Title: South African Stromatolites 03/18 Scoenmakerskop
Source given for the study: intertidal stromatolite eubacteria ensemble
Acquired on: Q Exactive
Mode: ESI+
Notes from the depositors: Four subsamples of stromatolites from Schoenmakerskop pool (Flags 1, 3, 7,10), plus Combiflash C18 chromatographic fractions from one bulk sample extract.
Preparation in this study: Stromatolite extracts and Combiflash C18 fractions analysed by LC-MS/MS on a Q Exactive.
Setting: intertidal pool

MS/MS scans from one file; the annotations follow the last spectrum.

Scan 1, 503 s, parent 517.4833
79.0546:51[C6H7+] 81.0701:854[C6H9+] 83.0858:385[C6H11+] 91.9045:42 93.0699:83[C7H9+] 95.0856:999[C7H11+] 97.1012:411[C7H13+] 107.0857:55[C8H11+] 109.1014:706[C8H13+] 111.1172:185[C8H15+] 121.1013:275 123.1169:331 125.1328:55[C9H17+] 135.1166:248[C10H15+] 137.1326:141[C10H17+] 149.1329:86[C11H17+] 151.1487:70[C11H19+] 163.1490:41[C12H19+] 165.1642:97[C12H21+] 179.1798:81[C13H23+] 427.4290:162[C31H55+ (loss of H10O5)] 445.4403:276[C31H57O+ (loss of H8O4)] 463.4514:151[C31H59O2+ (loss of 3 H2O)] 481.4581:56
Scan 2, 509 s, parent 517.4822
79.0546:56[C6H7+] 81.0701:724[C6H9+] 83.0858:306[C6H11+] 91.9047:57 93.0698:68[C7H9+] 95.0856:999[C7H11+] 97.1012:443[C7H13+] 109.1014:600[C8H13+] 111.1171:99[C8H15+] 121.1012:212 123.1169:355 125.1325:66[C9H17+] 135.1169:160[C10H15+] 137.1327:140[C10H17+] 149.1327:94[C11H17+] 151.1484:97[C11H19+] 163.1485:41[C12H19+] 165.1642:114[C12H21+] 179.1795:74[C13H23+] 191.1797:41[C14H23+] 427.4295:147[C31H55+ (loss of H10O5)] 445.4398:252[C31H57O+ (loss of H8O4)] 463.4547:138 481.4614:78[C31H61O3+ (loss of 2 H2O)]
Scan 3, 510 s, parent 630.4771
79.0544:43[C6H7+] 80.0498:107[C5H6N+] 81.0702:107[C6H9+] 82.0654:52[C5H8N+] 83.0857:108[C6H11+] 91.0544:82[C7H7+] 93.0700:53[C7H9+] 94.0651:57[C6H8N+] 95.0856:133[C7H11+] 97.1012:61[C7H13+] 105.0700:155[C8H9+] 109.1011:85[C8H13+] 119.0857:96[C9H11+] 121.1014:57 124.0064:162[C2H6NO3S+] 133.1015:72[C10H13+] 150.0222:159[C4H8NO3S+] 164.0377:118[C5H10NO3S+] 176.0374:93[C6H10NO3S+] 194.0490:50[C6H12NO4S+] 245.2266:104[C18H29+] 262.2533:560[C18H32N+] 268.2633:43[C17H34NO+] 344.2258:999[C18H34NO3S+] 392.2467:44[C19H38NO5S+] 594.4532:48 612.4659:146[C35H66NO5S+ (loss of H2O)]
Scan 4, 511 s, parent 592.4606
81.0701:86[C6H9+] 83.0858:63[C6H11+] 95.0856:98[C7H11+] 97.1013:52[C7H13+] 109.1013:89[C8H13+] 123.1169:40 124.0064:318[C2H6NO3S+] 252.2688:128[C17H34N+] 258.2430:128[C15H32NO2+] 334.2414:999[C17H36NO3S+] 352.2520:319[C17H38NO4S+] 574.4503:603[C32H64NO5S+ (loss of H2O)] 592.4603:54[C32H66NO6S+ (precursor)]
Scan 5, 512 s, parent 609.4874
81.0702:84[C6H9+] 83.0855:54[C6H11+] 95.0855:97[C7H11+] 97.0285:48[C5H5O2+] 97.1013:71[C7H13+] 109.1015:84[C8H13+] 123.1167:40 124.0064:253[C2H6NO3S+] 177.0551:59[C10H9O3+] 252.2690:121[C17H34N+] 258.2434:134[C15H32NO2+] 334.2413:999[C17H36NO3S+] 352.2522:428[C17H38NO4S+] 574.4504:877[C32H64NO5S+ (loss of H2O + NH3)] 574.5403:48 592.4606:318[C32H66NO6S+ (loss of NH3)]
Scan 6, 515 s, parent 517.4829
79.0545:55[C6H7+] 81.0701:799[C6H9+] 83.0857:328[C6H11+] 91.9040:77 93.0700:70[C7H9+] 95.0856:999[C7H11+] 97.1013:385[C7H13+] 107.0856:69[C8H11+] 109.1013:611[C8H13+] 111.1171:179[C8H15+] 121.1014:256 123.1169:373 125.1328:50[C9H17+] 135.1167:213[C10H15+] 137.1327:145[C10H17+] 149.1328:101[C11H17+] 151.1485:95[C11H19+] 163.1487:85[C12H19+] 165.1643:45[C12H21+] 427.4309:162[C31H55+ (loss of H10O5)] 445.4405:273[C31H57O+ (loss of H8O4)] 463.4524:174[C31H59O2+ (loss of 3 H2O)] 481.4609:43[C31H61O3+ (loss of 2 H2O)]
Scan 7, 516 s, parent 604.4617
79.0549:43[C6H7+] 81.0701:289[C6H9+] 83.0857:140[C6H11+] 85.1017:41[C6H13+] 91.9050:69 95.0856:352[C7H11+] 97.1012:112[C7H13+] 109.1014:215[C8H13+] 123.1171:158 124.0064:354[C2H6NO3S+] 137.1327:40[C10H17+] 150.0220:47[C4H8NO3S+] 165.1636:42[C12H21+] 225.2222:60[C15H29O+] 250.2530:73[C17H32N+] 252.2686:124[C17H34N+] 264.2687:281[C18H34N+] 270.2438:42[C16H32NO2+] 290.2391:41 332.2241:91 334.2414:999[C17H36NO3S+] 346.2404:218[C18H36NO3S+] 352.2526:459[C17H38NO4S+] 436.0495:46 456.9277:47 568.4374:70 586.4485:673[C33H64NO5S+ (loss of H2O)] 604.4576:233[C33H66NO6S+ (precursor)]
Scan 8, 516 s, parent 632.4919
79.0544:58[C6H7+] 81.0701:136[C6H9+] 83.0856:112[C6H11+] 91.9051:57 93.0702:92[C7H9+] 95.0856:172[C7H11+] 97.1013:134[C7H13+] 105.9958:83[C2H4NO2S+] 107.0855:106[C8H11+] 109.1013:113[C8H13+] 111.1170:46[C8H15+] 121.1013:128 123.1169:68 124.0064:999[C2H6NO3S+] 135.1170:137[C10H15+] 149.1325:97[C11H17+] 150.0219:93[C4H8NO3S+] 164.0372:63[C5H10NO3S+] 247.2435:49 268.2621:47 346.2421:634[C18H36NO3S+] 364.2521:985[C18H38NO4S+] 378.2676:53[C19H40NO4S+] 596.4714:220[C35H66NO4S+ (loss of 2 H2O)] 614.4819:536[C35H68NO5S+ (loss of H2O)]
Scan 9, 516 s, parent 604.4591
79.0544:46[C6H7+] 81.0702:289[C6H9+] 83.0857:125[C6H11+] 91.9060:72 95.0856:369[C7H11+] 97.1012:89[C7H13+] 109.1014:223[C8H13+] 123.1172:59 124.0063:321[C2H6NO3S+] 150.0221:49[C4H8NO3S+] 225.2229:42 250.2528:117[C17H32N+] 252.2314:47 252.2689:122[C17H34N+] 264.2693:195[C18H34N+] 270.2430:41[C16H32NO2+] 332.2249:64[C17H34NO3S+] 334.2011:55 334.2411:999[C17H36NO3S+] 346.2428:231[C18H36NO3S+] 352.2527:308[C17H38NO4S+] 566.8057:44 586.4502:516[C33H64NO5S+ (loss of H2O)] 604.4583:205[C33H66NO6S+ (precursor)]
Scan 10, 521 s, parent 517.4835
79.0546:51[C6H7+] 81.0701:684[C6H9+] 83.0857:305[C6H11+] 91.9055:57 93.0699:97[C7H9+] 95.0856:999[C7H11+] 97.1013:397[C7H13+] 107.0856:58[C8H11+] 109.1013:672[C8H13+] 111.1171:196[C8H15+] 121.1011:240 123.1169:318 125.1327:60[C9H17+] 135.1166:201[C10H15+] 137.1323:161[C10H17+] 149.1324:105[C11H17+] 151.1481:110[C11H19+] 163.1480:53[C12H19+] 165.1639:93[C12H21+] 179.1797:68[C13H23+] 427.4275:150 445.4388:231 463.4519:133[C31H59O2+ (loss of 3 H2O)] 481.4635:47[C31H61O3+ (loss of 2 H2O)]
Scan 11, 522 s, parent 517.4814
79.0547:80[C6H7+] 81.0701:748[C6H9+] 83.0857:342[C6H11+] 93.0701:49[C7H9+] 95.0856:999[C7H11+] 97.1012:429[C7H13+] 107.0855:102[C8H11+] 109.1012:609[C8H13+] 111.1169:149[C8H15+] 121.1013:232 123.1169:394 125.1326:81[C9H17+] 135.1168:217[C10H15+] 137.1325:168[C10H17+] 149.1330:98[C11H17+] 151.1483:90[C11H19+] 163.1482:60[C12H19+] 165.1640:62[C12H21+] 177.1638:54[C13H21+] 179.1793:43[C13H23+] 331.3354:41 427.4305:144[C31H55+ (loss of H10O5)] 445.4404:234[C31H57O+ (loss of H8O4)] 463.4534:137 481.4598:76
Scan 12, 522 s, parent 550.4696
81.0701:720[C6H9+] 83.0857:549[C6H11+] 85.1013:121[C6H13+] 91.9051:47 95.0856:999[C7H11+] 97.1013:838[C7H13+] 109.1013:637[C8H13+] 111.1169:440[C8H15+] 123.1169:434 125.1326:171[C9H17+] 137.1327:233[C10H17+] 139.1487:92[C10H19+] 151.1485:125[C11H19+] 165.1652:50 347.3670:261 365.3781:311 383.3889:304[C25H51O2+] 447.3485:53
Scan 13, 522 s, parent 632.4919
79.0545:63[C6H7+] 81.0702:128[C6H9+] 83.0861:135[C6H11+] 91.9057:54 93.0699:115[C7H9+] 95.0857:146[C7H11+] 97.1012:115[C7H13+] 105.9959:108[C2H4NO2S+] 107.0856:137[C8H11+] 109.1014:98[C8H13+] 111.1171:49[C8H15+] 121.0285:219[C7H5O2+] 121.1014:93 124.0064:999[C2H6NO3S+] 135.1168:119[C10H15+] 149.1330:53[C11H17+] 150.0226:83[C4H8NO3S+] 163.1483:48[C12H19+] 164.0377:75[C5H10NO3S+] 247.2435:47 264.2689:62[C18H34N+] 268.2630:42[C17H34NO+] 346.2414:564[C18H36NO3S+] 360.2569:89[C19H38NO3S+] 364.2520:998[C18H38NO4S+] 378.2672:182[C19H40NO4S+] 596.4695:255[C35H66NO4S+ (loss of 2 H2O)] 614.4828:428[C35H68NO5S+ (loss of H2O)]
Scan 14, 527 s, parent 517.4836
79.0545:67[C6H7+] 81.0701:725[C6H9+] 83.0856:291[C6H11+] 93.0702:151[C7H9+] 95.0856:999[C7H11+] 97.1013:414[C7H13+] 107.0854:43[C8H11+] 109.1013:640[C8H13+] 111.1167:154[C8H15+] 121.1013:280 123.1168:319 125.1325:90[C9H17+] 135.1168:211[C10H15+] 137.1326:140[C10H17+] 149.1326:87[C11H17+] 151.1479:93[C11H19+] 163.1487:59[C12H19+] 165.1641:116[C12H21+] 179.1795:61[C13H23+] 244.1896:40 427.4305:151[C31H55+ (loss of H10O5)] 445.4402:258[C31H57O+ (loss of H8O4)] 447.3470:51 463.4484:95 481.4632:62[C31H61O3+ (loss of 2 H2O)]
Scan 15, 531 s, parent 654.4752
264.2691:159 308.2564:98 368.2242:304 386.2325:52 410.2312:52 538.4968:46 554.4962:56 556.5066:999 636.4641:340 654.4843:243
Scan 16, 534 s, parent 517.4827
79.0545:80[C6H7+] 81.0701:974[C6H9+] 83.0858:406[C6H11+] 91.9020:51 93.0701:104[C7H9+] 95.0857:999[C7H11+] 97.1013:390[C7H13+] 107.0856:72[C8H11+] 109.1013:703[C8H13+] 111.1168:215[C8H15+] 121.1013:343 123.1172:328 125.1328:55[C9H17+] 135.1171:217[C10H15+] 137.1328:163[C10H17+] 149.1329:132[C11H17+] 151.1482:62[C11H19+] 163.1480:70[C12H19+] 165.1641:49[C12H21+] 205.1958:56[C15H25+] 219.2111:47[C16H27+] 247.2451:52 264.0307:44 427.4312:181[C31H55+ (loss of H10O5)] 445.4414:269[C31H57O+ (loss of H8O4)] 447.3484:43 463.4519:204[C31H59O2+ (loss of 3 H2O)] 481.4641:81
Scan 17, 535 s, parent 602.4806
81.0701:149[C6H9+] 83.0857:87[C6H11+] 93.0700:57[C7H9+] 95.0857:184[C7H11+] 97.1013:106[C7H13+] 105.9960:88[C2H4NO2S+] 107.0854:48[C8H11+] 109.1011:82[C8H13+] 121.1014:68 123.1167:74 124.0064:978[C2H6NO3S+] 135.1170:60[C10H15+] 149.1328:47[C11H17+] 252.2690:88[C17H34N+] 332.2252:55[C17H34NO3S+] 334.2415:885[C17H36NO3S+] 346.2373:58 350.2370:83[C17H36NO4S+] 352.2520:999[C17H38NO4S+] 360.2561:238[C19H38NO3S+] 364.2515:98[C18H38NO4S+] 378.2673:688[C19H40NO4S+] 584.4708:386[C34H66NO4S+ (loss of H2O)] 602.4762:140[C34H68NO5S+ (precursor)]
Scan 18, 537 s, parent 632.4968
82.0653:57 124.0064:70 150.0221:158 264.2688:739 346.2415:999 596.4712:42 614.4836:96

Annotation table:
1 (517.4833): Ion C31H65O5+, likely [M+H]+ of C31H64O5; structure open.
2 (517.4822): Ion C31H65O5+, likely [M+H]+ of C31H64O5; structure open.
3 (630.4771): Ion C35H68NO6S+, likely [M+H]+ of C35H67NO6S; structure open. Estimated probability 0.96.
Ranked candidates for C35H67NO6S [M+H]+: CCCCCCCCCC=CCCC=CC(O)C(CS(=O)(=O)O)NC(=O)C(O)CCCCCCCCCCCCCCC: 0.30; CCCCCCCCCC=CCCC=CC(O)C(CS(=O)(=O)O)NC(=O)C(O)CCCCCCCCCCCCC(C)C (in silico): 0.03; not listed: 0.67
4 (592.4606): Composition C32H66NO6S+; not identified further. Estimated probability 1.00.
5 (609.4874): Ion C32H69N2O6S+, likely [M+NH4]+ of C32H65NO6S; structure open. Likely class: Fatty Acyls.
Ranked candidates for C32H65NO6S [M+NH4]+: CC(C)CCCCCCCCCCCC(O)C(CS(=O)(=O)O)NC(=O)C(O)CCCCCCCCCCC(C)C: 0.18; CCCCCCCCCCCCCCC(O)C(CS(=O)(=O)O)NC(=O)C(O)CCCCCCCCCCCCC: 0.04; not listed: 0.78
6 (517.4829): Ion C31H65O5+, likely [M+H]+ of C31H64O5; structure open. Estimated probability 0.97.
7 (604.4617): Ion C33H66NO6S+, likely [M+H]+ of C33H65NO6S; structure open. Estimated probability 0.99.
8 (632.4919): Ion C35H70NO6S+, likely [M+H]+ of C35H69NO6S; structure open. Estimated probability 0.94.
Ranked candidates for C35H69NO6S [M+H]+: CC(C)CCCCCCCCCCC=CC(O)C(CS(=O)(=O)O)NC(=O)CC(O)CCCCCCCCCCCC(C)C (in silico): 0.07; CCCCCCCCCCCCCC=CC(O)C(CS(=O)(=O)O)NC(=O)C(O)CCCCCCCCCCCCCCC: 0.05; not listed: 0.88
9 (604.4591): Ion C33H66NO6S+, likely [M+H]+ of C33H65NO6S; structure open.
Ranked candidates for C33H65NO6S [M+H]+: CCCCCCCCC=CCCCCC(O)C(=O)NC(CS(=O)(=O)O)C(O)CCCCCCCCCCCCCC: 0.12; not listed: 0.88
10 (517.4835): Ion C31H65O5+, likely [M+H]+ of C31H64O5; structure open. Estimated probability 0.97.
11 (517.4814): Ion C31H65O5+, likely [M+H]+ of C31H64O5; structure open. Likely class: Fatty Acyls.
12 (550.4696): Ion C30H64NO7+, likely [M+NH4]+ of C30H60O7; structure open.
13 (632.4919): Ion C35H70NO6S+, likely [M+H]+ of C35H69NO6S; structure open.
Ranked candidates for C35H69NO6S [M+H]+: CC(C)CCCCCCCCCCC=CC(O)C(CS(=O)(=O)O)NC(=O)CC(O)CCCCCCCCCCCC(C)C (in silico): 0.07; CCCCCCCCCCCCCC=CC(O)C(CS(=O)(=O)O)NC(=O)C(O)CCCCCCCCCCCCCCC: 0.05; not listed: 0.88
14 (517.4836): Ion C31H65O5+, likely [M+H]+ of C31H64O5; structure open.
15 (654.4752): No annotation.
16 (517.4827): Ion C31H65O5+, likely [M+H]+ of C31H64O5; structure open. Estimated probability 0.97.
17 (602.4806): Composition C34H68NO5S+; not identified further. Likely class: Fatty Acyls.
18 (632.4968): No annotation.
